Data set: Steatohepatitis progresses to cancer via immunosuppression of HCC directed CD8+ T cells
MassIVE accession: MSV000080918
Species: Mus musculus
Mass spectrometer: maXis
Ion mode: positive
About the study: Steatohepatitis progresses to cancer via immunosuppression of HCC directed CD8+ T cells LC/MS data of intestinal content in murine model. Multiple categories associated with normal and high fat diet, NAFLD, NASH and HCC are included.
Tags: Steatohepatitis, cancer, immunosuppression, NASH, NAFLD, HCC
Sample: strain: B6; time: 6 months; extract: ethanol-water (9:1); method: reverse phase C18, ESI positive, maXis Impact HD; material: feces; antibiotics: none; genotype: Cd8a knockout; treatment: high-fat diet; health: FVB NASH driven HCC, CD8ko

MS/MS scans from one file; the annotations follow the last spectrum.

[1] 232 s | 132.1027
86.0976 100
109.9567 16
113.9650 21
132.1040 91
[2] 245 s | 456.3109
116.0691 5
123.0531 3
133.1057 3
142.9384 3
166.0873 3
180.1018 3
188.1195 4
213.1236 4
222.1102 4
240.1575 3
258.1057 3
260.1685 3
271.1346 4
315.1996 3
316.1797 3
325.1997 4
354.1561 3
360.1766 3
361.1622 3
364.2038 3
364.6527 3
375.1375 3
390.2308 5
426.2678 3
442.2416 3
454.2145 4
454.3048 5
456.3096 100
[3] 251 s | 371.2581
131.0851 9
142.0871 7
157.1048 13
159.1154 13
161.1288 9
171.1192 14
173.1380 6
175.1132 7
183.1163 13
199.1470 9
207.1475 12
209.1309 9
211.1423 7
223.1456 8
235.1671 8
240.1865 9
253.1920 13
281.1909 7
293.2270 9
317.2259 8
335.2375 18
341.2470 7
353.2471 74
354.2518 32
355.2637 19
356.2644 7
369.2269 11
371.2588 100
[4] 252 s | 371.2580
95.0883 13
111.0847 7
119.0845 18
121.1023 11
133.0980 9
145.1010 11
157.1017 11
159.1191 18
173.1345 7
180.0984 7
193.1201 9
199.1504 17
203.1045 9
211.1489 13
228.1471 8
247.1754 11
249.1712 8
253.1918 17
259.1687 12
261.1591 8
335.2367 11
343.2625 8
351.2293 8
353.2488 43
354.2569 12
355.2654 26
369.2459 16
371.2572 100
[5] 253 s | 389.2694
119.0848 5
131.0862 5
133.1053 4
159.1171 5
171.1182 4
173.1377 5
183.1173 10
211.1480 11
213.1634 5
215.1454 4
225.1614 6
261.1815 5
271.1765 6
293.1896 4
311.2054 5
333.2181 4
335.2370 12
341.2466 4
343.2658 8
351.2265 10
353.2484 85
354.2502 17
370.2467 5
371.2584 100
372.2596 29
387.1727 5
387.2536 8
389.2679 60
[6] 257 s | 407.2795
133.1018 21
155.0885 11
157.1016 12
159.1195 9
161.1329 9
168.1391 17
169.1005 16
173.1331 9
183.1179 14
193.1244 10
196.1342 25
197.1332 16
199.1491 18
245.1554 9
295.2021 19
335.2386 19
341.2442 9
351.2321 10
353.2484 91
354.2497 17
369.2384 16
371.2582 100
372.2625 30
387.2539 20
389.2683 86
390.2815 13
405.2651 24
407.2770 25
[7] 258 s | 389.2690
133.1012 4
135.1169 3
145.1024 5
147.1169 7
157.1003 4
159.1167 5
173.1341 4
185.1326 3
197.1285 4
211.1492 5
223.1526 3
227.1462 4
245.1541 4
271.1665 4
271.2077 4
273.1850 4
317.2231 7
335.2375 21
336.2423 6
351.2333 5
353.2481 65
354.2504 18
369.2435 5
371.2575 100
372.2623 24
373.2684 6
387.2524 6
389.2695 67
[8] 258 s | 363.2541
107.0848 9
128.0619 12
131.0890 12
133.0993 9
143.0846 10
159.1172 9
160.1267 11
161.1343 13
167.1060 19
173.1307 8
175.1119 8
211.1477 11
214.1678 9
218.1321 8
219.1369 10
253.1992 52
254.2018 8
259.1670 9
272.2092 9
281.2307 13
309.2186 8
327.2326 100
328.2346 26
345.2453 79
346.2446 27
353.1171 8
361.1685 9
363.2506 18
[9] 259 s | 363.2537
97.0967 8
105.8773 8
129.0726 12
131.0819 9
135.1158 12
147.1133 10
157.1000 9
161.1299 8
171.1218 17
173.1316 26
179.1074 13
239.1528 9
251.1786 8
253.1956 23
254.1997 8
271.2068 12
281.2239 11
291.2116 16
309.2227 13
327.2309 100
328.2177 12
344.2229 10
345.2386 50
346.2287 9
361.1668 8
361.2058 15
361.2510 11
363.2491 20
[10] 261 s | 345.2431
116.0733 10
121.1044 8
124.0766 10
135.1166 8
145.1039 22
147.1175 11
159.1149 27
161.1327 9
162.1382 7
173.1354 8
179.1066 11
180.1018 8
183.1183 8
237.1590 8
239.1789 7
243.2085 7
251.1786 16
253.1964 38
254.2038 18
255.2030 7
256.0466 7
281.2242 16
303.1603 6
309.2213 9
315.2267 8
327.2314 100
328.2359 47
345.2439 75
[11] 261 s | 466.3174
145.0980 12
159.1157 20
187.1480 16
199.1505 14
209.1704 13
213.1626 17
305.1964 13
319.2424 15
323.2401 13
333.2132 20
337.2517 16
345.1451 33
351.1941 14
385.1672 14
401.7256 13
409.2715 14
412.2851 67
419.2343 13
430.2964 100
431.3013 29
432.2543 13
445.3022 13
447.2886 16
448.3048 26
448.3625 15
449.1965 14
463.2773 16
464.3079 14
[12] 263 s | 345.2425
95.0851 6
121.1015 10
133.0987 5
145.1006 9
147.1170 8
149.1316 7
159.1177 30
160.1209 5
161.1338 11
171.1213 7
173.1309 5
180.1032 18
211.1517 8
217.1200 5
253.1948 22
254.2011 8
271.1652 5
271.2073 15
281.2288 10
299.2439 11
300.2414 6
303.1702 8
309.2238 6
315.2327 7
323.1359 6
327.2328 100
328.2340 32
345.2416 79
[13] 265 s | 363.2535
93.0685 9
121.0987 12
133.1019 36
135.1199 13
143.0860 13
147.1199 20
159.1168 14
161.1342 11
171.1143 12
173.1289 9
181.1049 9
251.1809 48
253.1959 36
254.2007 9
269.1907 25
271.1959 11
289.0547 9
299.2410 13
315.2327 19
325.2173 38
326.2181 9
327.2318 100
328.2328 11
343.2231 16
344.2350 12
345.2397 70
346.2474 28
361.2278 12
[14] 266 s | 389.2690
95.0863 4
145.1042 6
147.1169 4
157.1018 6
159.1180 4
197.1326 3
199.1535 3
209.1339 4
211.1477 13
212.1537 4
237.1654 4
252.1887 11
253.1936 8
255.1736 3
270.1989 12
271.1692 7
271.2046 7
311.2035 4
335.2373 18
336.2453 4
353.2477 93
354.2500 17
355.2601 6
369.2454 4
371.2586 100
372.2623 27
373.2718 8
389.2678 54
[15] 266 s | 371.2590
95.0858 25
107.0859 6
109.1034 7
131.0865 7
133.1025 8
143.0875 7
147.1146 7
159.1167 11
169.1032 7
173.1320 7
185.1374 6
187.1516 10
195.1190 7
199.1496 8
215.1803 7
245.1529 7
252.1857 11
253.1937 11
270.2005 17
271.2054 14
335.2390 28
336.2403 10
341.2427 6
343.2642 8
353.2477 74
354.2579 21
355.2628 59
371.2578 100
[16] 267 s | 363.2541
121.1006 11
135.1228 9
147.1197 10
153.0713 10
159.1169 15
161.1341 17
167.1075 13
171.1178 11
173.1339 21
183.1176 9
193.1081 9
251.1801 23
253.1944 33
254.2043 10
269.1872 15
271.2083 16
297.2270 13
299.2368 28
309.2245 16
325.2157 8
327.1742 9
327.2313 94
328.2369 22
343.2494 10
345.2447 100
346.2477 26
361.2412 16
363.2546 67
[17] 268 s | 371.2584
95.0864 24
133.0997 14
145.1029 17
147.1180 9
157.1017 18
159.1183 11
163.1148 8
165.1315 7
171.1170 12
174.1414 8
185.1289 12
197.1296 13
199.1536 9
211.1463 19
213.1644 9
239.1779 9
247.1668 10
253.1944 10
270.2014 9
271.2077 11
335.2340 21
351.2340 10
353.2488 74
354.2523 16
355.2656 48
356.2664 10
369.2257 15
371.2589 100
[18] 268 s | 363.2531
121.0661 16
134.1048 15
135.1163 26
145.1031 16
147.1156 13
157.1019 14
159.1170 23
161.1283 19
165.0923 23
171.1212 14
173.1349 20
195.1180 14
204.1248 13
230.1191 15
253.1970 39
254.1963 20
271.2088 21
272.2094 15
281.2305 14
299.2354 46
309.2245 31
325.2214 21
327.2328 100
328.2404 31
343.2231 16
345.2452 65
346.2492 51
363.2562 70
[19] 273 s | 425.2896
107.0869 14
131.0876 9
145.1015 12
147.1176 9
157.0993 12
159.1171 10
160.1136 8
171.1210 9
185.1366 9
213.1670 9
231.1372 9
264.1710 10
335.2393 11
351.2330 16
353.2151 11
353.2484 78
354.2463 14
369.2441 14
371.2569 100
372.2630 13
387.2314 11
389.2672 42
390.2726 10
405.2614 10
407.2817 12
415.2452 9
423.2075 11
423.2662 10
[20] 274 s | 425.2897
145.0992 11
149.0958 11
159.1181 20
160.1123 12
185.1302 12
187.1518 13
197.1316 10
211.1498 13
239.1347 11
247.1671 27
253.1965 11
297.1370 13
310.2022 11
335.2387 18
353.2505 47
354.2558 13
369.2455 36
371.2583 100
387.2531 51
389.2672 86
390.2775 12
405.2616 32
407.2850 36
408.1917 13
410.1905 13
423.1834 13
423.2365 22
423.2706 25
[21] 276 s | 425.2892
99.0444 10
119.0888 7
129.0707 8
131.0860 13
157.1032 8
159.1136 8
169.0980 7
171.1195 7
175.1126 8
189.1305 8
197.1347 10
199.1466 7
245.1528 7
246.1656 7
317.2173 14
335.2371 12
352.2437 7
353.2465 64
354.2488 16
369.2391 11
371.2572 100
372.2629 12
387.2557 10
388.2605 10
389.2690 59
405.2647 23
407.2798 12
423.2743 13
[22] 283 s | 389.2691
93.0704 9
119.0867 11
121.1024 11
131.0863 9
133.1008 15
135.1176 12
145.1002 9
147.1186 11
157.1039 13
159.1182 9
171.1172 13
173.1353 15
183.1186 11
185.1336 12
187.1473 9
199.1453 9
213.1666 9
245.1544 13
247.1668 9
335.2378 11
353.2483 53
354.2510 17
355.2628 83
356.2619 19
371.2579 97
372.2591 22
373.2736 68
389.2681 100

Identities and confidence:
1 (132.1027): Ion C6H14NO2+, likely [M+H]+ of C6H13NO2; structure open. Class: Carboxylic acids and derivatives.
Annotated peaks: m/z 86.0976 C5H12N+ (CH2O2 lost); m/z 132.1040 C6H14NO2+ (precursor)
Possible structures for C6H13NO2 [M+H]+ (probability): Isoleucine, CCC(C)C(N)C(=O)O (30%); Leucine, CC(C)CC(N)C(=O)O (5%); none of these (65%)
2 (456.3109): Unknown.
3 (371.2581): The ion is C24H35O3+.
Annotated peaks: m/z 131.0851 C10H11+; m/z 171.1192 C13H15+; m/z 175.1132 C12H15O+; m/z 183.1163 C14H15+; m/z 199.1470 C15H19+; m/z 281.1909 C20H25O+ (C4H10O2 lost); m/z 293.2270 C22H29+ (C2H6O3 lost); m/z 317.2259 C24H29+ (3 H2O lost); m/z 335.2375 C24H31O+ (2 H2O lost); m/z 341.2470 C23H33O2+ (CH2O lost); m/z 353.2471 C24H33O2+ (H2O lost); m/z 371.2588 C24H35O3+ (precursor)
4 (371.2580): The ion is C24H35O3+. Possibly formed in the source.
Annotated peaks: m/z 119.0845 C9H11+; m/z 121.1023 C9H13+; m/z 145.1010 C11H13+; m/z 157.1017 C12H13+; m/z 159.1191 C12H15+; m/z 173.1345 C13H17+; m/z 199.1504 C15H19+; m/z 211.1489 C16H19+; m/z 259.1687 C17H23O2+; m/z 335.2367 C24H31O+ (2 H2O lost); m/z 343.2625 C23H35O2+ (CO lost); m/z 353.2488 C24H33O2+ (H2O lost); m/z 371.2572 C24H35O3+ (precursor)
5 (389.2694): The ion is C24H37O4+. Class: Steroids and steroid derivatives.
Annotated peaks: m/z 119.0848 C9H11+; m/z 131.0862 C10H11+; m/z 159.1171 C12H15+; m/z 171.1182 C13H15+; m/z 183.1173 C14H15+; m/z 211.1480 C16H19+; m/z 213.1634 C16H21+; m/z 215.1454 C15H19O+; m/z 293.1896 C21H25O+ (C3H12O3 lost); m/z 335.2370 C24H31O+ (3 H2O lost); m/z 341.2466 C23H33O2+ (CH4O2 lost); m/z 343.2658 C23H35O2+ (CH2O2 lost); m/z 353.2484 C24H33O2+ (2 H2O lost); m/z 371.2584 C24H35O3+ (H2O lost); m/z 389.2679 C24H37O4+ (precursor)
6 (407.2795): The ion is C24H39O5+.
Annotated peaks: m/z 133.1018 C10H13+; m/z 157.1016 C12H13+; m/z 161.1329 C12H17+; m/z 169.1005 C13H13+; m/z 173.1331 C13H17+; m/z 183.1179 C14H15+; m/z 193.1244 C12H17O2+; m/z 197.1332 C15H17+; m/z 199.1491 C15H19+; m/z 245.1554 C16H21O2+; m/z 335.2386 C24H31O+ (H8O4 lost); m/z 353.2484 C24H33O2+ (3 H2O lost); m/z 371.2582 C24H35O3+ (2 H2O lost); m/z 389.2683 C24H37O4+ (H2O lost); m/z 407.2770 C24H39O5+ (precursor)
7 (389.2690): The ion is C24H37O4+.
Annotated peaks: m/z 133.1012 C10H13+; m/z 145.1024 C11H13+; m/z 147.1169 C11H15+; m/z 157.1003 C12H13+; m/z 159.1167 C12H15+; m/z 211.1492 C16H19+; m/z 335.2375 C24H31O+ (3 H2O lost); m/z 353.2481 C24H33O2+ (2 H2O lost); m/z 371.2575 C24H35O3+ (H2O lost); m/z 389.2695 C24H37O4+ (precursor)
8 (363.2541): The ion is C22H35O4+.
Annotated peaks: m/z 107.0848 C8H11+; m/z 143.0846 C11H11+; m/z 159.1172 C12H15+; m/z 161.1343 C12H17+; m/z 167.1060 C10H15O2+; m/z 175.1119 C12H15O+; m/z 219.1369 C14H19O2+; m/z 327.2326 C22H31O2+ (2 H2O lost); m/z 345.2453 C22H33O3+ (H2O lost); m/z 363.2506 C22H35O4+ (precursor)
9 (363.2537): The ion is C22H35O4+.
Annotated peaks: m/z 135.1158 C10H15+; m/z 173.1316 C13H17+; m/z 179.1074 C11H15O2+; m/z 251.1786 C19H23+; m/z 253.1956 C19H25+; m/z 271.2068 C19H27O+ (C3H8O3 lost); m/z 291.2116 C22H27+ (H8O4 lost); m/z 309.2227 C22H29O+ (3 H2O lost); m/z 327.2309 C22H31O2+ (2 H2O lost)
10 (345.2431): The ion is C22H33O3+.
Annotated peaks: m/z 135.1166 C10H15+; m/z 147.1175 C11H15+; m/z 161.1327 C12H17+; m/z 179.1066 C11H15O2+; m/z 183.1183 C14H15+; m/z 239.1789 C18H23+; m/z 251.1786 C19H23+ (C3H10O3 lost); m/z 253.1964 C19H25+ (C3H8O3 lost); m/z 309.2213 C22H29O+ (2 H2O lost); m/z 327.2314 C22H31O2+ (H2O lost); m/z 345.2439 C22H33O3+ (precursor)
11 (466.3174): The ion is C26H44NO6+.
Annotated peaks: m/z 187.1480 C14H19+; m/z 199.1505 C15H19+; m/z 213.1626 C16H21+; m/z 305.1964 C15H29O6+; m/z 319.2424 C24H31+; m/z 323.2401 C23H31O+; m/z 337.2517 C24H33O+; m/z 412.2851 C26H38NO3+ (3 H2O lost); m/z 430.2964 C26H40NO4+ (2 H2O lost); m/z 448.3048 C26H42NO5+ (H2O lost)
12 (345.2425): The ion is C22H33O3+.
Annotated peaks: m/z 95.0851 C7H11+; m/z 121.1015 C9H13+; m/z 145.1006 C11H13+; m/z 147.1170 C11H15+; m/z 149.1316 C11H17+; m/z 159.1177 C12H15+; m/z 161.1338 C12H17+; m/z 253.1948 C19H25+ (C3H8O3 lost); m/z 271.2073 C19H27O+ (C3H6O2 lost); m/z 281.2288 C21H29+ (CH2O2 + H2O lost); m/z 309.2238 C22H29O+ (2 H2O lost); m/z 315.2327 C21H31O2+ (CH2O lost); m/z 327.2328 C22H31O2+ (H2O lost); m/z 345.2416 C22H33O3+ (precursor)
13 (363.2535): The ion is C22H35O4+.
Annotated peaks: m/z 133.1019 C10H13+; m/z 143.0860 C11H11+; m/z 159.1168 C12H15+; m/z 161.1342 C12H17+; m/z 251.1809 C19H23+; m/z 253.1959 C19H25+; m/z 269.1907 C19H25O+ (C3H10O3 lost); m/z 299.2410 C21H31O+ (CH2O2 + H2O lost); m/z 315.2327 C21H31O2+ (CH4O2 lost); m/z 327.2318 C22H31O2+ (2 H2O lost)
14 (389.2690): The ion is C24H37O4+.
Annotated peaks: m/z 157.1018 C12H13+; m/z 209.1339 C16H17+; m/z 211.1477 C16H19+; m/z 253.1936 C19H25+; m/z 271.1692 C18H23O2+; m/z 271.2046 C19H27O+; m/z 335.2373 C24H31O+ (3 H2O lost); m/z 353.2477 C24H33O2+ (2 H2O lost); m/z 371.2586 C24H35O3+ (H2O lost); m/z 389.2678 C24H37O4+ (precursor)
Possible structures (probability): 3beta-Hydroxy-11-oxo-5beta-chol-8-en-24-oic Acid, CC(CCC(=O)O)C1CCC2C3=C(C(=O)CC21C)C1(C)CCC(O)CC1CC3 as [M+H]+ (4%); 3,12-Diketocholanic acid, CC(CCC(=O)O)C1CCC2C3CCC4CC(=O)CCC4(C)C3CC(=O)C12C as [M+H]+ (4%); 3beta,7alpha,12alpha-Trihydroxychol-5-en-24-oic Acid, CC(CCC(=O)O)C1CCC2C3C(O)C=C4CC(O)CCC4(C)C3CC(O)C12C as [M+H-H2O]+ (3%); none of these (89%)
15 (371.2590): The ion is C24H35O3+. Co-elutes with 14, which gives this ion as a fragment: possibly formed in the source.
Annotated peaks: m/z 95.0858 C7H11+; m/z 107.0859 C8H11+; m/z 131.0865 C10H11+; m/z 133.1025 C10H13+; m/z 143.0875 C11H11+; m/z 159.1167 C12H15+; m/z 169.1032 C13H13+; m/z 173.1320 C13H17+; m/z 195.1190 C15H15+; m/z 199.1496 C15H19+; m/z 215.1803 C16H23+; m/z 245.1529 C16H21O2+; m/z 253.1937 C19H25+; m/z 271.2054 C19H27O+; m/z 335.2390 C24H31O+ (2 H2O lost); m/z 343.2642 C23H35O2+ (CO lost); m/z 353.2477 C24H33O2+ (H2O lost); m/z 371.2578 C24H35O3+ (precursor)
16 (363.2541): The ion is C22H35O4+.
Annotated peaks: m/z 121.1006 C9H13+; m/z 153.0713 C12H9+; m/z 159.1169 C12H15+; m/z 161.1341 C12H17+; m/z 167.1075 C10H15O2+; m/z 171.1178 C13H15+; m/z 173.1339 C13H17+; m/z 183.1176 C14H15+; m/z 251.1801 C19H23+; m/z 253.1944 C19H25+; m/z 271.2083 C19H27O+ (C3H8O3 lost); m/z 299.2368 C21H31O+ (CH2O2 + H2O lost); m/z 309.2245 C22H29O+ (3 H2O lost); m/z 327.2313 C22H31O2+ (2 H2O lost); m/z 345.2447 C22H33O3+ (H2O lost); m/z 363.2546 C22H35O4+ (precursor)
17 (371.2584): The ion is C24H35O3+.
Annotated peaks: m/z 95.0864 C7H11+; m/z 145.1029 C11H13+; m/z 147.1180 C11H15+; m/z 157.1017 C12H13+; m/z 159.1183 C12H15+; m/z 171.1170 C13H15+; m/z 213.1644 C16H21+; m/z 239.1779 C18H23+; m/z 253.1944 C19H25+; m/z 271.2077 C19H27O+; m/z 353.2488 C24H33O2+ (H2O lost); m/z 371.2589 C24H35O3+ (precursor)
18 (363.2531): The ion is C22H35O4+. Class: Steroids and steroid derivatives.
Annotated peaks: m/z 121.0661 C8H9O+; m/z 135.1163 C10H15+; m/z 145.1031 C11H13+; m/z 157.1019 C12H13+; m/z 159.1170 C12H15+; m/z 165.0923 C10H13O2+; m/z 173.1349 C13H17+; m/z 195.1180 C15H15+; m/z 253.1970 C19H25+; m/z 271.2088 C19H27O+ (C3H8O3 lost); m/z 281.2305 C21H29+ (CH6O4 lost); m/z 299.2354 C21H31O+ (CH2O2 + H2O lost); m/z 309.2245 C22H29O+ (3 H2O lost); m/z 327.2328 C22H31O2+ (2 H2O lost); m/z 345.2452 C22H33O3+ (H2O lost); m/z 363.2562 C22H35O4+ (precursor)
19 (425.2896): The ion is C24H41O6+. Class: Steroids and steroid derivatives.
Annotated peaks: m/z 107.0869 C8H11+; m/z 131.0876 C10H11+; m/z 145.1015 C11H13+; m/z 147.1176 C11H15+; m/z 159.1171 C12H15+; m/z 231.1372 C15H19O2+; m/z 335.2393 C24H31O+ (H10O5 lost); m/z 353.2484 C24H33O2+ (H8O4 lost); m/z 371.2569 C24H35O3+ (3 H2O lost); m/z 389.2672 C24H37O4+ (2 H2O lost); m/z 407.2817 C24H39O5+ (H2O lost)
Possible structures for C24H40O6 [M+H]+ (probability): CC(CCC(=O)O)C1CCC2C3C(O)C(O)C4CCC(O)CC4(C)C3CC(O)C12C (4%); CC(CCC(=O)O)C1CCC2C3C(O)CC4CCC(O)C(O)C4(C)C3CC(O)C12C (4%); CC(CCC(=O)O)C1CCC2C3C(O)CC4(O)CC(O)CCC4(C)C3CC(O)C12C (3%); none of these (89%)
20 (425.2897): Ion C24H41O6+, likely [M+H]+ of C24H40O6; structure open. Class: Steroids and steroid derivatives.
Annotated peaks: m/z 149.0958 C10H13O+; m/z 159.1181 C12H15+; m/z 197.1316 C15H17+; m/z 211.1498 C16H19+; m/z 297.1370 C15H21O6+; m/z 335.2387 C24H31O+ (H10O5 lost); m/z 353.2505 C24H33O2+ (H8O4 lost); m/z 371.2583 C24H35O3+ (3 H2O lost); m/z 389.2672 C24H37O4+ (2 H2O lost); m/z 407.2850 C24H39O5+ (H2O lost)
21 (425.2892): Ion C24H41O6+, likely [M+H]+ of C24H40O6; structure open. Class: Steroids and steroid derivatives.
Annotated peaks: m/z 99.0444 C5H7O2+; m/z 129.0707 C10H9+; m/z 131.0860 C10H11+; m/z 157.1032 C12H13+; m/z 175.1126 C12H15O+; m/z 197.1347 C15H17+; m/z 335.2371 C24H31O+ (H10O5 lost); m/z 353.2465 C24H33O2+ (H8O4 lost); m/z 371.2572 C24H35O3+ (3 H2O lost); m/z 389.2690 C24H37O4+ (2 H2O lost); m/z 407.2798 C24H39O5+ (H2O lost)
22 (389.2691): The ion is C24H37O4+.
Annotated peaks: m/z 93.0704 C7H9+; m/z 119.0867 C9H11+; m/z 121.1024 C9H13+; m/z 131.0863 C10H11+; m/z 133.1008 C10H13+; m/z 135.1176 C10H15+; m/z 145.1002 C11H13+; m/z 147.1186 C11H15+; m/z 159.1182 C12H15+; m/z 171.1172 C13H15+; m/z 183.1186 C14H15+; m/z 185.1336 C14H17+; m/z 187.1473 C14H19+; m/z 213.1666 C16H21+; m/z 245.1544 C16H21O2+; m/z 335.2378 C24H31O+ (3 H2O lost); m/z 353.2483 C24H33O2+ (2 H2O lost); m/z 371.2579 C24H35O3+ (H2O lost); m/z 389.2681 C24H37O4+ (precursor)
